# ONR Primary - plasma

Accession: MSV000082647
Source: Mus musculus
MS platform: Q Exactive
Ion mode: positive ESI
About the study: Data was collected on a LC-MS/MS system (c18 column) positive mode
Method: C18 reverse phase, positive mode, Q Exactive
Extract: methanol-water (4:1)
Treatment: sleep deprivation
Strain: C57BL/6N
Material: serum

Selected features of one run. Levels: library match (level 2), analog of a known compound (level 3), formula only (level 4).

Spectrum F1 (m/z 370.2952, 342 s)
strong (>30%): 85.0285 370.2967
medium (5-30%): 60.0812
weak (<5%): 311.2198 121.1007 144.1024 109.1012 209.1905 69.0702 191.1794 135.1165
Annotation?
[M+H]+ of CAR 14:1, C21H39NO4 (rule-based lipid annotation).
Peak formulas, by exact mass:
  m/z 60.0812 C3H10N+
  m/z 85.0285 C4H5O2+
  m/z 121.1007 C9H13+
  m/z 370.2967 C21H40NO4+ (precursor)

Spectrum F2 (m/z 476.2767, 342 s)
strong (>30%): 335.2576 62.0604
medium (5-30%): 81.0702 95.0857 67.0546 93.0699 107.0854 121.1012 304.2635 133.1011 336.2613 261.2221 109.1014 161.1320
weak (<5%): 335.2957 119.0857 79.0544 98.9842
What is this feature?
[M+H]+ of LPE 18:3, C23H42NO7P (rule-based lipid annotation). Double-bond position and branching are not determined.
Peak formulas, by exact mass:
  m/z 62.0604 C2H8NO+
  m/z 67.0546 C5H7+
  m/z 79.0544 C6H7+
  m/z 81.0702 C6H9+
  m/z 93.0699 C7H9+
  m/z 95.0857 C7H11+
  m/z 98.9842 H4O4P+
  m/z 107.0854 C8H11+
  m/z 109.1014 C8H13+
  m/z 119.0857 C9H11+
  m/z 121.1012 C9H13+
  m/z 133.1011 C10H13+
  m/z 161.1320 C12H17+
  m/z 261.2221 C18H29O+
  m/z 304.2635 C20H34NO+
  m/z 335.2576 C21H35O3+
  m/z 335.2957 C22H39O2+

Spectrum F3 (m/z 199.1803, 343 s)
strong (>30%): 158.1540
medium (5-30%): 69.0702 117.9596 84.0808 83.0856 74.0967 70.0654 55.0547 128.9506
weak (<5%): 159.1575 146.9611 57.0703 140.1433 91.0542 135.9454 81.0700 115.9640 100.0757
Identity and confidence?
Composition C11H23N2O+; not identified further. Estimated probability 0.92.
Peak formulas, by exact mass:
  m/z 55.0547 C4H7+
  m/z 69.0702 C5H9+
  m/z 70.0654 C4H8N+
  m/z 74.0967 C4H12N+
  m/z 83.0856 C6H11+
  m/z 84.0808 C5H10N+
  m/z 158.1540 C9H20NO+

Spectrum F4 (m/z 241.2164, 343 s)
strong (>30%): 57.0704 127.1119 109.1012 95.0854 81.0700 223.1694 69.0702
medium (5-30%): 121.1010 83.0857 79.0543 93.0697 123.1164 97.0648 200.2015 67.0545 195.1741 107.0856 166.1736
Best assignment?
Likely formula C15H28O2 ([M+H]+, ion C15H29O2+). Estimated probability 0.91.
Peak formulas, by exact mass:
  m/z 57.0704 C4H9+
  m/z 67.0545 C5H7+
  m/z 69.0702 C5H9+
  m/z 79.0543 C6H7+
  m/z 81.0700 C6H9+
  m/z 83.0857 C6H11+
  m/z 93.0697 C7H9+
  m/z 95.0854 C7H11+
  m/z 97.0648 C6H9O+
  m/z 107.0856 C8H11+
  m/z 109.1012 C8H13+
  m/z 121.1010 C9H13+
  m/z 123.1164 C9H15+
  m/z 127.1119 C8H15O+
  m/z 195.1741 C13H23O+

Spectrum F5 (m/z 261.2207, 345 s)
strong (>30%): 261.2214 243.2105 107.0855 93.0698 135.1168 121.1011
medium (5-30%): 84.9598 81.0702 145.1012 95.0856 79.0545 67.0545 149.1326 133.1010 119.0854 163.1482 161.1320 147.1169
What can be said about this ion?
Composition C18H29O+; not identified further. Estimated probability 1.00.
Peak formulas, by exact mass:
  m/z 67.0545 C5H7+
  m/z 79.0545 C6H7+
  m/z 81.0702 C6H9+
  m/z 93.0698 C7H9+
  m/z 95.0856 C7H11+
  m/z 107.0855 C8H11+
  m/z 119.0854 C9H11+
  m/z 121.1011 C9H13+
  m/z 133.1010 C10H13+
  m/z 135.1168 C10H15+
  m/z 145.1012 C11H13+
  m/z 147.1169 C11H15+
  m/z 149.1326 C11H17+
  m/z 161.1320 C12H17+
  m/z 163.1482 C12H19+
  m/z 243.2105 C18H27+
  m/z 261.2214 C18H29O+ (precursor)

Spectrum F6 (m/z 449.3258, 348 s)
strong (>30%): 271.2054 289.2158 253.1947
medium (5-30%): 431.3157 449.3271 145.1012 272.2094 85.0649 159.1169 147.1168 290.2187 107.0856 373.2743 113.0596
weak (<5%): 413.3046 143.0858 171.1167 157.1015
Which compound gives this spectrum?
Composition C27H45O5+; not identified further. Likely class: Steroids and steroid derivatives. Estimated probability 1.00.
Peak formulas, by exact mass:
  m/z 85.0649 C5H9O+
  m/z 107.0856 C8H11+
  m/z 113.0596 C6H9O2+
  m/z 145.1012 C11H13+
  m/z 147.1168 C11H15+
  m/z 159.1169 C12H15+
  m/z 271.2054 C19H27O+
  m/z 289.2158 C19H29O2+
  m/z 373.2743 C24H37O3+
  m/z 431.3157 C27H43O4+
  m/z 449.3271 C27H45O5+ (precursor)

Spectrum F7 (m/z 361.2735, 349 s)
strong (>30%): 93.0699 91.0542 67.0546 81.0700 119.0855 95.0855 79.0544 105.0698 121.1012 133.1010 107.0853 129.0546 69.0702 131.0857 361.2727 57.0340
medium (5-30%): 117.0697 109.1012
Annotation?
Composition C23H37O3+; not identified further. Estimated probability 1.00.
Peak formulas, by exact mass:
  m/z 57.0340 C3H5O+
  m/z 67.0546 C5H7+
  m/z 69.0702 C5H9+
  m/z 79.0544 C6H7+
  m/z 81.0700 C6H9+
  m/z 91.0542 C7H7+
  m/z 93.0699 C7H9+
  m/z 95.0855 C7H11+
  m/z 105.0698 C8H9+
  m/z 107.0853 C8H11+
  m/z 109.1012 C8H13+
  m/z 117.0697 C9H9+
  m/z 119.0855 C9H11+
  m/z 121.1012 C9H13+
  m/z 129.0546 C6H9O3+
  m/z 131.0857 C10H11+
  m/z 133.1010 C10H13+
  m/z 361.2727 C23H37O3+ (precursor)

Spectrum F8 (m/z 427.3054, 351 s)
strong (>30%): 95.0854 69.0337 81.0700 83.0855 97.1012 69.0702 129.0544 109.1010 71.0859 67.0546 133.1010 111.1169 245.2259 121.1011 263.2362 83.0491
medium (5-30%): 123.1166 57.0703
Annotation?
Composition C24H43O6+; not identified further. Likely class: Fatty Acyls. Estimated probability 0.96.
Structure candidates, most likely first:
  CCCCCC=CCC=CCCCCCCCC(=O)OC(CO)C1OCC(O)C1O as [M+H]+ (0.09)
  CCCCCCC(O)CC=CCCCCCCCC(=O)OC(CO)C1OCC(O)C1O as [M+H-H2O]+ (0.04)
  none of these (0.87)
Peak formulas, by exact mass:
  m/z 57.0703 C4H9+
  m/z 67.0546 C5H7+
  m/z 69.0337 C4H5O+
  m/z 69.0702 C5H9+
  m/z 71.0859 C5H11+
  m/z 81.0700 C6H9+
  m/z 83.0491 C5H7O+
  m/z 83.0855 C6H11+
  m/z 95.0854 C7H11+
  m/z 97.1012 C7H13+
  m/z 109.1010 C8H13+
  m/z 111.1169 C8H15+
  m/z 121.1011 C9H13+
  m/z 123.1166 C9H15+
  m/z 129.0544 C6H9O3+
  m/z 133.1010 C10H13+
  m/z 245.2259 C18H29+
  m/z 263.2362 C18H31O+

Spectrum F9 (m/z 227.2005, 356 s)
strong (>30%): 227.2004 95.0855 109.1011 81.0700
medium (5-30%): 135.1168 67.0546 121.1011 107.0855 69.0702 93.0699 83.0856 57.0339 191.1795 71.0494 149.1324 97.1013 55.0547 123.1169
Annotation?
Likely formula C14H26O2 ([M+H]+, ion C14H27O2+). Estimated probability 0.89.
Structure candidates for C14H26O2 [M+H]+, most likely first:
  oxacyclopentadecan-8-one, O=C1CCCCCCCOCCCCCC1 (0.06)
  14-hydroxytetradec-9-en-2-one, CC(=O)CCCCCCC=CCCCCO (0.05)
  tetradeca-5,9-diene-1,14-diol, OCCCCC=CCCC=CCCCCO (0.04)
  none of these (0.85)
Peak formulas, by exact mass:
  m/z 55.0547 C4H7+
  m/z 57.0339 C3H5O+
  m/z 67.0546 C5H7+
  m/z 69.0702 C5H9+
  m/z 71.0494 C4H7O+
  m/z 81.0700 C6H9+
  m/z 83.0856 C6H11+
  m/z 93.0699 C7H9+
  m/z 95.0855 C7H11+
  m/z 97.1013 C7H13+
  m/z 107.0855 C8H11+
  m/z 109.1011 C8H13+
  m/z 121.1011 C9H13+
  m/z 123.1169 C9H15+
  m/z 149.1324 C11H17+
  m/z 191.1795 C14H23+
  m/z 227.2004 C14H27O2+ (precursor)

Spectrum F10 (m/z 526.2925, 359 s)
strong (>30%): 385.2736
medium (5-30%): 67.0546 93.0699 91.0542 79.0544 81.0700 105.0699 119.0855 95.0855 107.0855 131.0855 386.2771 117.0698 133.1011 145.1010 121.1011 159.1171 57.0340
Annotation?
Fragments are those of a lysophosphatidylethanolamine. Mass fits LPE 22:6, C27H44NO7P, as [M+H]+.
Peak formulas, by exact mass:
  m/z 57.0340 C3H5O+
  m/z 67.0546 C5H7+
  m/z 79.0544 C6H7+
  m/z 81.0700 C6H9+
  m/z 91.0542 C7H7+
  m/z 93.0699 C7H9+
  m/z 95.0855 C7H11+
  m/z 105.0699 C8H9+
  m/z 107.0855 C8H11+
  m/z 117.0698 C9H9+
  m/z 119.0855 C9H11+
  m/z 121.1011 C9H13+
  m/z 131.0855 C10H11+
  m/z 133.1011 C10H13+
  m/z 145.1010 C11H13+
  m/z 159.1171 C12H15+
  m/z 385.2736 C25H37O3+

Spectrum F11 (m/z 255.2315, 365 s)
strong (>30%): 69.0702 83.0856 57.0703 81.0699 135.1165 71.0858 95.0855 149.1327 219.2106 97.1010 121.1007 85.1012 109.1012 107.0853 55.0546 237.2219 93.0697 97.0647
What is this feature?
Composition C16H31O2+; not identified further. Likely class: Fatty Acyls. Estimated probability 1.00.
Peak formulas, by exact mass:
  m/z 55.0546 C4H7+
  m/z 57.0703 C4H9+
  m/z 69.0702 C5H9+
  m/z 71.0858 C5H11+
  m/z 81.0699 C6H9+
  m/z 83.0856 C6H11+
  m/z 85.1012 C6H13+
  m/z 93.0697 C7H9+
  m/z 95.0855 C7H11+
  m/z 97.0647 C6H9O+
  m/z 97.1010 C7H13+
  m/z 107.0853 C8H11+
  m/z 109.1012 C8H13+
  m/z 121.1007 C9H13+
  m/z 135.1165 C10H15+
  m/z 219.2106 C16H27+
  m/z 237.2219 C16H29O+

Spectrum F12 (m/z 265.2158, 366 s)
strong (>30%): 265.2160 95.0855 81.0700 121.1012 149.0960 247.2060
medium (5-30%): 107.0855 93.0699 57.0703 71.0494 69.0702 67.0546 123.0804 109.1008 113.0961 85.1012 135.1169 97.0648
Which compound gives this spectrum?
Composition C17H29O2+; not identified further. Likely class: Fatty Acyls. Estimated probability 1.00.
Peak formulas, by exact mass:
  m/z 57.0703 C4H9+
  m/z 67.0546 C5H7+
  m/z 69.0702 C5H9+
  m/z 71.0494 C4H7O+
  m/z 81.0700 C6H9+
  m/z 85.1012 C6H13+
  m/z 93.0699 C7H9+
  m/z 95.0855 C7H11+
  m/z 97.0648 C6H9O+
  m/z 107.0855 C8H11+
  m/z 109.1008 C8H13+
  m/z 113.0961 C7H13O+
  m/z 121.1012 C9H13+
  m/z 123.0804 C8H11O+
  m/z 135.1169 C10H15+
  m/z 149.0960 C10H13O+
  m/z 247.2060 C17H27O+
  m/z 265.2160 C17H29O2+ (precursor)

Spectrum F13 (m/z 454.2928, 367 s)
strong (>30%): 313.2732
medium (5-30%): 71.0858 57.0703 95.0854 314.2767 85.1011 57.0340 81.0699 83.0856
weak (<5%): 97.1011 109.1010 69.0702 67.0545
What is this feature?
[M+H]+ of LPE 16:0, C21H44NO7P (rule-based lipid annotation).
Peak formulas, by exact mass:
  m/z 57.0340 C3H5O+
  m/z 57.0703 C4H9+
  m/z 71.0858 C5H11+
  m/z 81.0699 C6H9+
  m/z 83.0856 C6H11+
  m/z 85.1011 C6H13+
  m/z 95.0854 C7H11+
  m/z 97.1011 C7H13+
  m/z 109.1010 C8H13+
  m/z 313.2732 C19H37O3+

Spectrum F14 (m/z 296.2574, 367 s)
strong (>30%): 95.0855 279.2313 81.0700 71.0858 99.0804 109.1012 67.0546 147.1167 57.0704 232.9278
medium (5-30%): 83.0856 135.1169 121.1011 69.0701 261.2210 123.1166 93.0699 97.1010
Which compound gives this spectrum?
Composition C18H34NO2+; not identified further. Likely class: Fatty Acyls. Estimated probability 1.00.
Peak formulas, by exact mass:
  m/z 57.0704 C4H9+
  m/z 67.0546 C5H7+
  m/z 69.0701 C5H9+
  m/z 71.0858 C5H11+
  m/z 81.0700 C6H9+
  m/z 83.0856 C6H11+
  m/z 93.0699 C7H9+
  m/z 95.0855 C7H11+
  m/z 97.1010 C7H13+
  m/z 99.0804 C6H11O+
  m/z 109.1012 C8H13+
  m/z 121.1011 C9H13+
  m/z 123.1166 C9H15+
  m/z 135.1169 C10H15+
  m/z 147.1167 C11H15+
  m/z 261.2210 C18H29O+
  m/z 279.2313 C18H31O2+

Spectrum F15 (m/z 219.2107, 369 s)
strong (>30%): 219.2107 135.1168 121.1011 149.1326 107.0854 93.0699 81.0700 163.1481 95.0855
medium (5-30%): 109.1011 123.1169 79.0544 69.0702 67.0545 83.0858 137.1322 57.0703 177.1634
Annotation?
Composition C16H27+; not identified further. Estimated probability 1.00.
Peak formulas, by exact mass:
  m/z 57.0703 C4H9+
  m/z 67.0545 C5H7+
  m/z 69.0702 C5H9+
  m/z 79.0544 C6H7+
  m/z 81.0700 C6H9+
  m/z 83.0858 C6H11+
  m/z 93.0699 C7H9+
  m/z 95.0855 C7H11+
  m/z 107.0854 C8H11+
  m/z 109.1011 C8H13+
  m/z 121.1011 C9H13+
  m/z 123.1169 C9H15+
  m/z 135.1168 C10H15+
  m/z 137.1322 C10H17+
  m/z 149.1326 C11H17+
  m/z 163.1481 C12H19+
  m/z 177.1634 C13H21+
  m/z 219.2107 C16H27+ (precursor)

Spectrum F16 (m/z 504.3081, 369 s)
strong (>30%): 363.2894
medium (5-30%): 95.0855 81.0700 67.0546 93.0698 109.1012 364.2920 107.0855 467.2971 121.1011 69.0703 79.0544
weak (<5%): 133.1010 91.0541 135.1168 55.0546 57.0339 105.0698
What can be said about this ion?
Lipid: LPE 20:3 (C25H46NO7P, [M+H]+).
Peak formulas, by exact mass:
  m/z 55.0546 C4H7+
  m/z 67.0546 C5H7+
  m/z 69.0703 C5H9+
  m/z 79.0544 C6H7+
  m/z 81.0700 C6H9+
  m/z 91.0541 C7H7+
  m/z 93.0698 C7H9+
  m/z 95.0855 C7H11+
  m/z 107.0855 C8H11+
  m/z 109.1012 C8H13+
  m/z 121.1011 C9H13+
  m/z 133.1010 C10H13+
  m/z 135.1168 C10H15+
  m/z 363.2894 C23H39O3+

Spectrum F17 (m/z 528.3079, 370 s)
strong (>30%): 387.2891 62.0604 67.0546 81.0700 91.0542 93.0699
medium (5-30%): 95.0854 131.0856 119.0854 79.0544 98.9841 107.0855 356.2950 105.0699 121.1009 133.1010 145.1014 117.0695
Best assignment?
Fragments are those of a lysophosphatidylethanolamine. Mass fits LPE 22:5, C27H46NO7P, as [M+H]+.
Peak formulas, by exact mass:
  m/z 62.0604 C2H8NO+
  m/z 67.0546 C5H7+
  m/z 79.0544 C6H7+
  m/z 81.0700 C6H9+
  m/z 91.0542 C7H7+
  m/z 93.0699 C7H9+
  m/z 95.0854 C7H11+
  m/z 98.9841 H4O4P+
  m/z 105.0699 C8H9+
  m/z 107.0855 C8H11+
  m/z 117.0695 C9H9+
  m/z 119.0854 C9H11+
  m/z 121.1009 C9H13+
  m/z 131.0856 C10H11+
  m/z 133.1010 C10H13+
  m/z 145.1014 C11H13+
  m/z 356.2950 C24H38NO+
  m/z 387.2891 C25H39O3+

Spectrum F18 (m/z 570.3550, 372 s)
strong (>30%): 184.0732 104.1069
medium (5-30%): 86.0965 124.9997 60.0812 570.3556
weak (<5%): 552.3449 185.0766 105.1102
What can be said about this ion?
Level 3: LPC 22:5 | C30H52NO7P | [M+H]+.
Peak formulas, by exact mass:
  m/z 60.0812 C3H10N+
  m/z 86.0965 C5H12N+
  m/z 104.1069 C5H14NO+
  m/z 124.9997 C2H6O4P+
  m/z 184.0732 C5H15NO4P+
  m/z 570.3556 C30H53NO7P+ (precursor)

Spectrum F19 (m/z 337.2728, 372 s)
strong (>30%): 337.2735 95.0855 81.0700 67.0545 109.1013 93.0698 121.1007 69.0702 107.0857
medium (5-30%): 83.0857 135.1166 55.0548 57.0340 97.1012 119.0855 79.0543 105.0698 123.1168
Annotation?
Composition C21H37O3+; not identified further. Possibly formed in the source. Estimated probability 1.00.
Peak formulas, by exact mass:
  m/z 55.0548 C4H7+
  m/z 57.0340 C3H5O+
  m/z 67.0545 C5H7+
  m/z 69.0702 C5H9+
  m/z 79.0543 C6H7+
  m/z 81.0700 C6H9+
  m/z 83.0857 C6H11+
  m/z 93.0698 C7H9+
  m/z 95.0855 C7H11+
  m/z 97.1012 C7H13+
  m/z 105.0698 C8H9+
  m/z 107.0857 C8H11+
  m/z 109.1013 C8H13+
  m/z 119.0855 C9H11+
  m/z 121.1007 C9H13+
  m/z 123.1168 C9H15+
  m/z 135.1166 C10H15+
  m/z 337.2735 C21H37O3+ (precursor)

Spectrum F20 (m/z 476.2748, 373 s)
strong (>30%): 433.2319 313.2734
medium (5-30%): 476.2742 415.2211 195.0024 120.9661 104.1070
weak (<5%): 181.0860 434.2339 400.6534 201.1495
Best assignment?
[M+Na]+ of LPE 16:0, C21H44NO7P; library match, given at the level the spectrum supports.
Peak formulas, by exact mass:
  m/z 195.0024 C3H9NaO6P+
  m/z 313.2734 C19H37O3+
  m/z 415.2211 C19H37NaO6P+
  m/z 433.2319 C19H39NaO7P+
  m/z 476.2742 C21H44NNaO7P+ (precursor)

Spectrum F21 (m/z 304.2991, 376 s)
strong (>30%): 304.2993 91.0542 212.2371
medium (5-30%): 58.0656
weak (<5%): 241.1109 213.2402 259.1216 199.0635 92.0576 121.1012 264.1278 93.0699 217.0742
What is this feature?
[M]+ of C21H38N: Benzododecinium, CCCCCCCCCCCC[N+](C)(C)Cc1ccccc1, or an isomer much like it. Likely class: Benzene and substituted derivatives. Estimated probability 0.95.
Structure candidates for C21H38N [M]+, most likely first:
  Benzododecinium, CCCCCCCCCCCC[N+](C)(C)Cc1ccccc1 (0.95)
  none of these (0.05)
Peak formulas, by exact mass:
  m/z 58.0656 C3H8N+
  m/z 91.0542 C7H7+
  m/z 212.2371 C14H30N+
  m/z 304.2993 C21H38N+ (precursor)

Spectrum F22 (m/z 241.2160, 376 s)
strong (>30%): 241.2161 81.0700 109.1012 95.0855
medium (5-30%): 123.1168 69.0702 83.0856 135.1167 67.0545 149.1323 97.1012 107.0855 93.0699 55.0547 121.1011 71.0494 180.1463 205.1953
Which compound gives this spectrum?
Composition C15H29O2+; not identified further. Estimated probability 0.99.
Peak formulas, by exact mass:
  m/z 55.0547 C4H7+
  m/z 67.0545 C5H7+
  m/z 69.0702 C5H9+
  m/z 71.0494 C4H7O+
  m/z 81.0700 C6H9+
  m/z 83.0856 C6H11+
  m/z 93.0699 C7H9+
  m/z 95.0855 C7H11+
  m/z 97.1012 C7H13+
  m/z 107.0855 C8H11+
  m/z 109.1012 C8H13+
  m/z 121.1011 C9H13+
  m/z 123.1168 C9H15+
  m/z 205.1953 C15H25+
  m/z 241.2161 C15H29O2+ (precursor)

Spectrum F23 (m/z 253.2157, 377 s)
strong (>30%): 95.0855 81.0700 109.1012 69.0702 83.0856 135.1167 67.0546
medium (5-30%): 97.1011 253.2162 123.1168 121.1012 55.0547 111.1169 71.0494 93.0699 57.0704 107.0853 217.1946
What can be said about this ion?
Composition C16H29O2+; not identified further. Likely class: Fatty Acyls. Estimated probability 1.00.
Peak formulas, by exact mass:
  m/z 55.0547 C4H7+
  m/z 57.0704 C4H9+
  m/z 67.0546 C5H7+
  m/z 69.0702 C5H9+
  m/z 71.0494 C4H7O+
  m/z 81.0700 C6H9+
  m/z 83.0856 C6H11+
  m/z 93.0699 C7H9+
  m/z 95.0855 C7H11+
  m/z 97.1011 C7H13+
  m/z 107.0853 C8H11+
  m/z 109.1012 C8H13+
  m/z 111.1169 C8H15+
  m/z 121.1012 C9H13+
  m/z 123.1168 C9H15+
  m/z 135.1167 C10H15+
  m/z 217.1946 C16H25+
  m/z 253.2162 C16H29O2+ (precursor)

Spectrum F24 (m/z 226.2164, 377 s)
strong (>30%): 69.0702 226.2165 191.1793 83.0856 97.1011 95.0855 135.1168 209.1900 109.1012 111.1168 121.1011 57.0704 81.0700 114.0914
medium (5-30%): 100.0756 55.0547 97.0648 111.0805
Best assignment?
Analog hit: FA 18:1 amide | [M+H]+ | delta -56.0626 | -C4H8. That gives C14H27NO ([M+H]+). Most simply C4H8 fewer (shorter chain), position undetermined.
Peak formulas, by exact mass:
  m/z 55.0547 C4H7+
  m/z 57.0704 C4H9+
  m/z 69.0702 C5H9+
  m/z 81.0700 C6H9+
  m/z 83.0856 C6H11+
  m/z 95.0855 C7H11+
  m/z 97.0648 C6H9O+
  m/z 97.1011 C7H13+
  m/z 100.0756 C5H10NO+
  m/z 109.1012 C8H13+
  m/z 111.0805 C7H11O+
  m/z 111.1168 C8H15+
  m/z 114.0914 C6H12NO+
  m/z 121.1011 C9H13+
  m/z 191.1793 C14H23+
  m/z 209.1900 C14H25O+
  m/z 226.2165 C14H28NO+ (precursor)

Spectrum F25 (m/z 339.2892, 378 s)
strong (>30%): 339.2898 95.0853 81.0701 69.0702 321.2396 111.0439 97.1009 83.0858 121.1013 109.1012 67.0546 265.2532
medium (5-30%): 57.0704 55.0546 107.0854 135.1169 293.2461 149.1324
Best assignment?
Composition C21H39O3+; not identified further. Likely class: Glycerolipids. Estimated probability 1.00.
Peak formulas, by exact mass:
  m/z 55.0546 C4H7+
  m/z 57.0704 C4H9+
  m/z 67.0546 C5H7+
  m/z 69.0702 C5H9+
  m/z 81.0701 C6H9+
  m/z 83.0858 C6H11+
  m/z 95.0853 C7H11+
  m/z 97.1009 C7H13+
  m/z 107.0854 C8H11+
  m/z 109.1012 C8H13+
  m/z 111.0439 C6H7O2+
  m/z 121.1013 C9H13+
  m/z 135.1169 C10H15+
  m/z 149.1324 C11H17+
  m/z 265.2532 C18H33O+
  m/z 339.2898 C21H39O3+ (precursor)

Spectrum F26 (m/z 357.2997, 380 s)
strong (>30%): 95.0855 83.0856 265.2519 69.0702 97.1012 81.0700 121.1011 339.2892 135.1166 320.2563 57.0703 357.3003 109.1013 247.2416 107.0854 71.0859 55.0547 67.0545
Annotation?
[M+H]+ of MG 18:1, C21H40O4. Estimated probability 0.96.
Peak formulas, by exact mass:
  m/z 55.0547 C4H7+
  m/z 57.0703 C4H9+
  m/z 67.0545 C5H7+
  m/z 69.0702 C5H9+
  m/z 71.0859 C5H11+
  m/z 81.0700 C6H9+
  m/z 83.0856 C6H11+
  m/z 95.0855 C7H11+
  m/z 97.1012 C7H13+
  m/z 107.0854 C8H11+
  m/z 109.1013 C8H13+
  m/z 121.1011 C9H13+
  m/z 135.1166 C10H15+
  m/z 247.2416 C18H31+
  m/z 265.2519 C18H33O+
  m/z 339.2892 C21H39O3+
  m/z 357.3003 C21H41O4+ (precursor)

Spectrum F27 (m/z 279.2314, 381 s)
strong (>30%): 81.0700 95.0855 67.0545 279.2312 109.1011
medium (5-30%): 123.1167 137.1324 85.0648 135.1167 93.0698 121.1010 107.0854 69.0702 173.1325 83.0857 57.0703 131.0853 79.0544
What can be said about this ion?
Composition C18H31O2+; not identified further. Likely class: Fatty Acyls. Estimated probability 1.00.
Peak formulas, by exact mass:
  m/z 57.0703 C4H9+
  m/z 67.0545 C5H7+
  m/z 69.0702 C5H9+
  m/z 79.0544 C6H7+
  m/z 81.0700 C6H9+
  m/z 83.0857 C6H11+
  m/z 85.0648 C5H9O+
  m/z 93.0698 C7H9+
  m/z 95.0855 C7H11+
  m/z 107.0854 C8H11+
  m/z 109.1011 C8H13+
  m/z 121.1010 C9H13+
  m/z 123.1167 C9H15+
  m/z 131.0853 C10H11+
  m/z 135.1167 C10H15+
  m/z 137.1324 C10H17+
  m/z 279.2312 C18H31O2+ (precursor)

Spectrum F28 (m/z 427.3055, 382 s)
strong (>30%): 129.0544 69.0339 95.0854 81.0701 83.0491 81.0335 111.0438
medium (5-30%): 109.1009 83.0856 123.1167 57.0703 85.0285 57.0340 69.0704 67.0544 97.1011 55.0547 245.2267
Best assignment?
Composition C24H43O6+; not identified further. Likely class: Fatty Acyls. Estimated probability 0.96.
Structure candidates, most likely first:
  CCCCCC=CCC=CCCCCCCCC(=O)OC(CO)C1OCC(O)C1O as [M+H]+ (0.09)
  CCCCCCC(O)CC=CCCCCCCCC(=O)OC(CO)C1OCC(O)C1O as [M+H-H2O]+ (0.04)
  none of these (0.87)
Peak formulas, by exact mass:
  m/z 55.0547 C4H7+
  m/z 57.0340 C3H5O+
  m/z 57.0703 C4H9+
  m/z 67.0544 C5H7+
  m/z 69.0339 C4H5O+
  m/z 69.0704 C5H9+
  m/z 81.0335 C5H5O+
  m/z 81.0701 C6H9+
  m/z 83.0491 C5H7O+
  m/z 83.0856 C6H11+
  m/z 85.0285 C4H5O2+
  m/z 95.0854 C7H11+
  m/z 97.1011 C7H13+
  m/z 109.1009 C8H13+
  m/z 111.0438 C6H7O2+
  m/z 123.1167 C9H15+
  m/z 129.0544 C6H9O3+
  m/z 245.2267 C18H29+

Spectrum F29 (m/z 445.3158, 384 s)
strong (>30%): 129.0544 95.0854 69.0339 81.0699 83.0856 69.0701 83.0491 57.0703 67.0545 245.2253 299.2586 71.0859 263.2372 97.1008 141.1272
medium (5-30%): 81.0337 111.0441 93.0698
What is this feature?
Composition C24H45O7+; not identified further. Estimated probability 0.91.
Peak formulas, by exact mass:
  m/z 57.0703 C4H9+
  m/z 67.0545 C5H7+
  m/z 69.0339 C4H5O+
  m/z 69.0701 C5H9+
  m/z 71.0859 C5H11+
  m/z 81.0337 C5H5O+
  m/z 81.0699 C6H9+
  m/z 83.0491 C5H7O+
  m/z 83.0856 C6H11+
  m/z 93.0698 C7H9+
  m/z 95.0854 C7H11+
  m/z 97.1008 C7H13+
  m/z 111.0441 C6H7O2+
  m/z 129.0544 C6H9O3+
  m/z 141.1272 C9H17O+
  m/z 263.2372 C18H31O+
  m/z 299.2586 C18H35O3+
